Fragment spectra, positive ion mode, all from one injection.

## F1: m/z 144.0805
63.047/0.05
89.043/0.05
89.090/0.04
90.046/0.04
91.054/0.10 [C7H7+]
92.056/0.09
99.950/0.04
101.948/0.05
102.049/0.09
103.052/0.05
105.082/0.06
115.055/0.81 [C9H7+]
116.060/0.21
116.873/0.04
117.058/0.58
118.060/0.06
119.051/0.05
126.042/0.09
127.055/0.21 [C10H7+]
128.049/0.16 [C9H6N+]
129.050/0.06
134.061/0.04
142.064/0.16
144.079/1.00 [C10H10N+ (precursor)]
Best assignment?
The ion is C10H10N+. Class: Indoles and derivatives. (p = 1.00). Retention time: 1.4 min.

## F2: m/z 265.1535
92.055/0.05
93.069/0.07 [C7H9+]
103.054/0.45 [C8H7+]
120.081/1.00 [C8H10N+]
121.027/0.05 [C7H5O2+]
121.082/0.10
125.035/0.03
129.102/0.03
134.039/0.03
141.104/0.05 [C7H13N2O+]
150.100/0.05
158.047/0.03
158.097/0.03
163.073/0.03
168.029/0.03
175.116/0.04
182.076/0.03
200.065/0.03
201.134/0.05
202.080/0.03
203.063/0.03
210.130/0.03
219.111/0.04
220.145/0.08
221.128/0.05 [C12H17N2O2+]
228.131/0.03
263.138/0.03
265.151/0.06 [C14H21N2O3+ (precursor)]
What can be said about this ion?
C14H21N2O3+; most likely C14H20N2O3 as [M+H]+. No structure assigned. (p = 0.97). Retention time: 1.5 min.

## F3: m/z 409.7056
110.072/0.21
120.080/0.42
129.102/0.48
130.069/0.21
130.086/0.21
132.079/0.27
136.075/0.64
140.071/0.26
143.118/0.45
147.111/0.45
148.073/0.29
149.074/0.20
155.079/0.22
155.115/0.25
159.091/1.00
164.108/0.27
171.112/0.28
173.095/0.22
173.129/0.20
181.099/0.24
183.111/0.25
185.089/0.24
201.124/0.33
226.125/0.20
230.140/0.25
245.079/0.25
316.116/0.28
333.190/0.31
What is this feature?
Unknown. Retention time: 2.8 min.

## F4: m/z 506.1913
110.072/0.05 [C5H8N3+]
119.073/0.15
129.102/0.04 [C6H13N2O+]
134.059/0.06 [C8H8NO+]
135.067/0.05
136.076/0.36 [C8H10NO+]
146.060/0.07 [C9H8NO+]
162.052/0.04
201.123/0.06 [C9H17N2O3+]
230.136/0.05 [C11H20NO4+]
252.102/0.13 [C16H14NO2+]
254.116/0.26 [C16H16NO2+]
255.122/0.06
256.096/0.05 [C15H14NO3+]
269.129/0.46
270.130/0.12
280.098/0.04 [C17H14NO3+]
286.110/0.05
298.106/0.18 [C17H16NO4+]
299.108/0.04
315.133/1.00 [C17H19N2O4+]
316.137/0.18
387.172/0.06 [C24H23N2O3+]
432.191/0.09 [C25H26N3O4+]
433.177/0.12 [C25H25N2O5+]
461.167/0.10 [C26H25N2O6+]
478.198/0.16 [C26H28N3O6+]
479.205/0.06
Best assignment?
C27H28N3O7+; most likely C27H27N3O7 as [M+H]+. No structure assigned. Class: Carboxylic acids and derivatives. (p = 0.97). Retention time: 3.1 min.
Candidates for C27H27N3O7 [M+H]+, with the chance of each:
NC1Cc2ccc(O)c(c2)Oc2ccc(cc2)CC(C(=O)O)NC(=O)C(Cc2ccc(O)cc2)NC1=O (in silico), p=14%
NC1Cc2ccc(cc2)Oc2cc(ccc2O)CC(C(=O)O)N=C(O)C(Cc2ccc(O)cc2)N=C1O (in silico), p=3%
not listed, p=83%

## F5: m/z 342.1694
110.070/0.07
120.080/0.13 [C8H10N+]
134.074/0.07
134.096/0.07 [C9H12N+]
136.086/0.07
146.059/0.08 [C9H8NO+]
148.113/0.07 [C10H14N+]
178.083/0.07
185.164/0.19
186.168/0.09
195.118/0.08 [C15H15+]
205.064/0.10
216.101/0.07 [C13H14NO2+]
218.141/0.07
218.166/0.07
222.068/0.10
229.154/0.07
233.058/0.27
237.090/0.32 [C16H13O2+]
250.059/0.09
255.112/0.07
265.086/1.00 [C17H13O3+]
266.090/0.14
277.137/0.10
282.089/0.09
297.110/0.50 [C18H17O4+]
298.113/0.14
342.170/0.20 [C20H24NO4+ (precursor)]
Best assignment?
The ion is C20H24NO4+. Class: Aporphines. (p = 0.99). Retention time: 3.6 min.

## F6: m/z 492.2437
110.071/0.34 [C5H8N3+]
114.090/0.16 [C6H12NO+]
120.080/0.21 [C8H10N+]
129.102/0.21 [C6H13N2O+]
136.075/0.41 [C8H10NO+]
143.117/0.13 [C7H15N2O+]
144.080/0.15 [C10H10N+]
159.112/0.92 [C7H15N2O2+]
160.115/0.23
173.131/0.14 [C13H17+]
181.052/0.19
187.109/0.42
188.070/1.00 [C11H10NO2+]
199.182/0.13 [C11H23N2O+]
201.119/0.22
205.096/0.59 [C11H13N2O2+]
211.108/0.13 [C10H15N2O3+]
214.086/0.15 [C13H12NO2+]
215.139/0.30 [C10H19N2O3+]
219.060/0.15 [C7H11N2O6+]
226.122/0.19 [C15H16NO+]
235.108/0.20 [C12H15N2O3+]
245.089/0.26
286.148/0.13
288.148/0.14 [C7H22N5O7+]
306.145/0.81
341.186/0.13 [C20H25N2O3+]
355.156/0.13
Identity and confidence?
C23H34N5O7+; most likely C23H33N5O7 as [M+H]+. No structure assigned. (p = 0.93). Retention time: 3.7 min.
Candidates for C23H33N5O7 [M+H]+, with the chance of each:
CC(C)C(NC(=O)C(N)CO)C(=O)NC(C(=O)NC(Cc1c[nH]c2ccccc12)C(=O)O)C(C)O (in silico), p=21%
not listed, p=79%

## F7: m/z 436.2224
110.071/0.19 [C5H8N3+]
119.049/0.15 [C8H7O+]
120.081/0.20 [C8H10N+]
129.101/0.21 [C6H13N2O+]
145.028/0.15 [C9H5O2+]
146.036/0.24
155.117/0.27 [C8H15N2O+]
172.143/0.12 [C8H18N3O+]
173.092/0.12 [C7H13N2O3+]
175.119/0.17
202.086/0.17 [C12H12NO2+]
203.092/0.27
240.135/0.14
247.069/0.12 [C12H11N2O4+]
265.085/0.61 [C17H13O3+]
290.080/0.31 [C18H12NO3+]
291.066/0.75 [C18H11O4+]
292.067/0.19
293.081/0.15 [C18H13O4+]
347.138/0.21 [C21H19N2O3+]
348.122/0.88 [C21H18NO4+]
349.126/0.23
362.140/0.18 [C22H20NO4+]
365.148/0.11 [C21H21N2O4+]
418.213/0.14 [C25H28N3O3+]
419.197/0.81 [C25H27N2O4+]
420.199/0.15
436.223/1.00 [C25H30N3O4+ (precursor)]
Identity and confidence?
C25H30N3O4+; most likely C25H29N3O4 as [M+H]+. No structure assigned. (p = 0.95). Retention time: 3.7 min.
Candidates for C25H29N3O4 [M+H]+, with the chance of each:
Cadabicine, O=C1C=Cc2ccc(O)c(c2)Oc2ccc(cc2)C=CC(=O)NCCCNCCCCN1, p=28%
O=C1C=Cc2ccc(cc2)Oc2cc(ccc2O)C=CC(=O)NCCCNCCCCN1 (in silico), p=8%
not listed, p=64%

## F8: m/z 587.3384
101.071/0.28 [C4H9N2O+]
118.088/0.14
120.081/0.16 [C8H10N+]
129.069/0.14 [C10H9+]
129.101/0.16 [C6H13N2O+]
136.074/0.21
183.112/0.34 [C9H15N2O2+]
187.068/0.12
197.127/0.24 [C10H17N2O2+]
199.178/0.17
201.123/1.00 [C9H17N2O3+]
211.106/0.41 [C10H15N2O3+]
214.155/0.20 [C10H20N3O2+]
228.135/0.38
229.118/0.26
229.151/0.13
230.121/0.19
231.169/0.22 [C11H23N2O3+]
242.150/0.20 [C11H20N3O3+]
243.108/0.26
244.093/0.29 [C9H14N3O5+]
245.111/0.14
339.165/0.33
341.219/0.22
356.191/0.17
357.176/0.63 [C15H25N4O6+]
358.174/0.15 [C14H24N5O6+]
359.228/0.13
Which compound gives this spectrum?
C26H47N6O9+; most likely C26H46N6O9 as [M+H]+. No structure assigned. Class: Carboxylic acids and derivatives. (p = 0.93). Retention time: 3.7 min.

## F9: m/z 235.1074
91.055/0.05 [C7H7+]
110.070/0.07
116.053/0.08
117.054/0.07 [C5H9O3+]
118.064/0.37 [C8H8N+]
119.068/0.07
120.078/0.12
129.068/0.06 [C10H9+]
132.071/0.06
133.076/0.07 [C8H9N2+]
145.075/0.51 [C9H9N2+]
146.081/0.15
146.100/0.06
147.091/0.80 [C9H11N2+]
148.095/0.10
154.056/0.06
161.074/0.05
161.108/0.37 [C10H13N2+]
173.071/0.48 [C10H9N2O+]
174.077/0.15
189.103/0.31 [C11H13N2O+]
191.082/1.00 [C10H11N2O2+]
192.083/0.27
196.098/0.05 [C10H14NO3+]
202.071/0.11
217.097/0.47 [C12H13N2O2+]
218.099/0.14
235.106/0.10 [C12H15N2O3+ (precursor)]
Annotation?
The ion is C12H15N2O3+. (p = 1.00). Retention time: 3.7 min.

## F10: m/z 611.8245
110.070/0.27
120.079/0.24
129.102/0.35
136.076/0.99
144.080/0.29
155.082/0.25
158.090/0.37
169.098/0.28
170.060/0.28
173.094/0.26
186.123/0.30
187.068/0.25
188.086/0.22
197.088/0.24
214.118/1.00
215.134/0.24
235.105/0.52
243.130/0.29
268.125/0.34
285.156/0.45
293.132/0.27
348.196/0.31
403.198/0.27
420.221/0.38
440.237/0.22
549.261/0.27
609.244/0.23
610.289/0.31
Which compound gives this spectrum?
Unknown. Retention time: 3.8 min.

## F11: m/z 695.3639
112.114/0.01
123.044/0.02 [C7H7O2+]
136.077/0.01
165.053/0.02 [C9H9O3+]
187.067/0.01
213.090/0.01
221.129/0.02 [C12H17N2O2+]
222.112/0.43 [C12H16NO3+]
223.115/0.06
224.119/0.02
229.155/0.01
236.128/0.02 [C13H18NO3+]
243.129/0.01
272.156/0.01
293.185/0.30 [C16H25N2O3+]
294.188/0.03
311.213/0.01
457.234/0.04
458.236/0.01
474.257/0.03
475.265/0.01
513.306/0.03
514.307/0.02
531.317/0.04
532.319/0.02
677.351/0.02
678.340/0.01
695.364/1.00 [C37H51N4O9+ (precursor)]
Annotation?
C37H51N4O9+; most likely C37H50N4O9 as [M+H]+. No structure assigned. Class: Phenols. (p = 0.97). Retention time: 3.9 min.
Candidates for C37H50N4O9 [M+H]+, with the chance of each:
NCCCN(CCCCN(CCCNC(=O)CCc1ccc(O)c(O)c1)C(=O)CCc1ccc(O)c(O)c1)C(=O)CCc1ccc(O)c(O)c1, p=19%
O=C(CCc1ccc(O)c(O)c1)NCCCNCCCCN(CCCNC(=O)CCc1ccc(O)c(O)c1)C(=O)CCc1ccc(O)c(O)c1 (in silico), p=19%
not listed, p=62%

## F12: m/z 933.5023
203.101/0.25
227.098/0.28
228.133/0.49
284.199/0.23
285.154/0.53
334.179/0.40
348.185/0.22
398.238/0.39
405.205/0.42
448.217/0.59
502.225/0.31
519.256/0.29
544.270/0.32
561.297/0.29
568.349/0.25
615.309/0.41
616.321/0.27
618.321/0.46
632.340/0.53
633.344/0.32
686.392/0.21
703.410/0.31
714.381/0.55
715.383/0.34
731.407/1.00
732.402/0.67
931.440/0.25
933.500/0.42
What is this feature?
Unknown. Retention time: 4.4 min.

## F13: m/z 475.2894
110.072/0.04 [C5H8N3+]
120.080/0.30 [C8H10N+]
121.084/0.04
129.104/0.03
136.074/0.03
139.038/0.02
141.066/0.02
147.113/0.03
148.113/0.02
166.089/0.02
173.127/0.02
180.099/0.02
183.149/0.05 [C10H19N2O+]
201.125/0.03
211.141/0.02
213.158/0.03
215.100/0.02
217.133/0.04 [C13H17N2O+]
219.149/0.19 [C13H19N2O+]
220.148/0.02
229.154/1.00 [C11H21N2O3+]
230.158/0.12
244.094/0.02
245.073/0.03
246.118/0.02
247.145/0.03
335.116/0.02
395.159/0.02
Annotation?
The ion is C25H39N4O5+. (p = 1.00). Retention time: 4.5 min.

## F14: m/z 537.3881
119.046/0.14 [C3H7N2O3+]
120.080/0.32 [C8H10N+]
129.103/0.36 [C6H13N2O+]
130.085/0.16 [C6H12NO2+]
136.076/0.46 [C8H10NO+]
137.077/0.20
137.098/0.14
143.116/0.14 [C7H15N2O+]
147.114/0.37 [C6H15N2O2+]
159.093/0.16 [C10H11N2+]
175.115/0.14
188.070/0.16 [C11H10NO2+]
189.127/0.13 [C13H17O+]
194.079/0.15 [C10H12NO3+]
211.099/0.16
229.154/0.20 [C11H21N2O3+]
284.121/0.14
319.243/0.13
337.249/0.23 [C19H33N2O3+]
338.259/0.19
382.168/0.13
483.360/0.70 [C30H47N2O3+]
484.357/0.28 [C27H50NO6+]
501.371/0.51 [C30H49N2O4+]
502.371/0.20
519.382/0.27 [C30H51N2O5+]
520.380/0.18
537.391/1.00 [C30H53N2O6+ (precursor)]
What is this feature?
C30H53N2O6+; most likely C30H52N2O6 as [M+H]+. No structure assigned. Class: Steroids and steroid derivatives. (p = 0.97). Retention time: 4.8 min.
Candidates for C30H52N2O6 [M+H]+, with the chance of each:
Lys-CA, CC(CCC(=O)NC(CCCCN)C(=O)O)C1CCC2C3C(O)CC4CC(O)CCC4(C)C3CC(O)C12C, p=20%
Lys-bMCA, CC(CCC(=O)NC(CCCCN)C(=O)O)C1CCC2C3C(O)C(O)C4CC(O)CCC4(C)C3CCC12C (in silico), p=3%
not listed, p=77%

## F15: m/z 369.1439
95.081/0.03
118.064/0.07 [C8H8N+]
120.079/0.04
123.044/0.42 [C7H7O2+]
124.045/0.05
130.065/0.08 [C9H8N+]
132.079/0.16
134.065/0.04
137.059/0.07 [C8H9O2+]
142.065/0.10 [C10H8N+]
144.080/0.13 [C10H10N+]
146.059/0.46 [C9H8NO+]
147.120/0.03
159.091/0.60 [C10H11N2+]
159.117/0.05
160.074/0.06 [C10H10NO+]
160.094/0.07
170.061/0.10 [C11H8NO+]
188.070/1.00 [C11H10NO2+]
189.072/0.13
190.077/0.04
205.096/0.11 [C11H13N2O2+]
213.125/0.04
223.126/0.04
240.127/0.04
323.134/0.08
323.174/0.04
367.206/0.06
Which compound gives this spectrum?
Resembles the [M+H]+ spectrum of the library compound (O=C(CCc1ccccc1)NC(Cc1c[nH]c2ccccc12)C(=O)O, m/z 337.1547); the precursor differs by +O2. Ion C20H21N2O5+, neutral C20H20N2O5. Suggests two more oxygens. The formula is firmer than the structure. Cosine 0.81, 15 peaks. Retention time: 4.8 min.

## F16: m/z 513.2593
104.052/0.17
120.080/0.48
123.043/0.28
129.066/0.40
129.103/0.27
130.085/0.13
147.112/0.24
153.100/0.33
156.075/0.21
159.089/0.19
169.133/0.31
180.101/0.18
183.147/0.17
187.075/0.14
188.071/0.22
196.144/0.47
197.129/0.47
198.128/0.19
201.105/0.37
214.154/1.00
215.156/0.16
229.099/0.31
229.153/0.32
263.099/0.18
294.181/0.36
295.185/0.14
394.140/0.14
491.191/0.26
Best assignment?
Unknown. Retention time: 4.8 min.

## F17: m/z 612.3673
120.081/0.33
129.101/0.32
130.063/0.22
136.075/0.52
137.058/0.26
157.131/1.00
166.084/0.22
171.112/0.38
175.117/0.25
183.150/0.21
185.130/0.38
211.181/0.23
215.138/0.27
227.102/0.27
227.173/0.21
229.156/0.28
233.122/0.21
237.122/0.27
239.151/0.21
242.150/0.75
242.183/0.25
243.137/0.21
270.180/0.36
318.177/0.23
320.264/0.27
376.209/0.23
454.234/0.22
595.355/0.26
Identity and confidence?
Not annotated. Retention time: 4.9 min.

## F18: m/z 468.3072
95.061/0.03 [C5H7N2+]
109.101/0.03 [C8H13+]
110.071/0.38 [C5H8N3+]
111.074/0.04
112.087/0.02 [C5H10N3+]
120.079/0.02 [C8H10N+]
125.095/0.02 [C8H13O+]
147.116/0.04 [C11H15+]
151.110/0.03
155.106/0.03 [C9H15O2+]
156.077/0.37 [C6H10N3O2+]
157.081/0.03
159.094/0.03
161.133/0.02 [C12H17+]
166.088/0.02
179.119/0.02 [C10H15N2O+]
180.101/0.05 [C10H14NO2+]
207.088/0.04
235.097/0.02 [C13H15O4+]
295.230/0.03
344.171/0.02
405.286/0.03
422.300/0.29 [C23H40N3O4+]
423.301/0.08
424.314/0.04 [C23H42N3O4+]
450.296/0.03 [C24H40N3O5+]
466.292/0.02
468.307/1.00 [C24H42N3O6+ (precursor)]
What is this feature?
C24H42N3O6+; most likely C24H41N3O6 as [M+H]+. No structure assigned. (p = 0.92). Retention time: 5.2 min.

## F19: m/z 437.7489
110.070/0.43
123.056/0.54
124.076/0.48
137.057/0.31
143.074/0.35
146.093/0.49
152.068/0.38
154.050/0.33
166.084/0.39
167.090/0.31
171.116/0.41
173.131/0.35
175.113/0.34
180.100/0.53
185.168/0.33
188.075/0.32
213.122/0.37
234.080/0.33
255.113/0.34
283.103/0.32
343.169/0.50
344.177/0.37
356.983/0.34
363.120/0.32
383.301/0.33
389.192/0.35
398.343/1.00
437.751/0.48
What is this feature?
No annotation. Retention time: 5.3 min.

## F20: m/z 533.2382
120.082/0.41 [C5H11FNO+]
121.064/0.31
130.086/0.42 [C6H12NO2+]
157.098/0.54 [C7H13N2O2+]
161.059/0.79 [C10H9O2+]
166.085/0.33 [C9H12NO2+]
187.075/0.51 [C12H11O2+]
197.093/0.32
203.113/0.30
212.112/0.38
215.111/0.38
217.124/0.32
222.137/0.39
225.090/0.40
227.109/0.43
229.149/0.33 [C12H19F2N2+]
243.102/0.33
243.137/0.38
263.147/0.37
279.137/0.32
328.164/0.30
343.162/0.38
349.179/0.35
429.233/0.37
447.240/0.79
465.250/1.00
516.266/0.36
533.236/0.33 [C32H32F3N2O2+ (precursor)]
What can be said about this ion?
Ion C32H32F3N2O2+; neutral C32H31F3N2O2, RDBE 17; structure open. Retention time: 5.3 min.

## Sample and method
Listed for the study as a whole: Homo sapiens, Rattus norvegicus
Mass spectrometer: maXis
Preparation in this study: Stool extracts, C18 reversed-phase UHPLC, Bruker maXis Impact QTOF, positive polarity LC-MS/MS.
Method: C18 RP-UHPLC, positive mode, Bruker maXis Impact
Material: stool
Data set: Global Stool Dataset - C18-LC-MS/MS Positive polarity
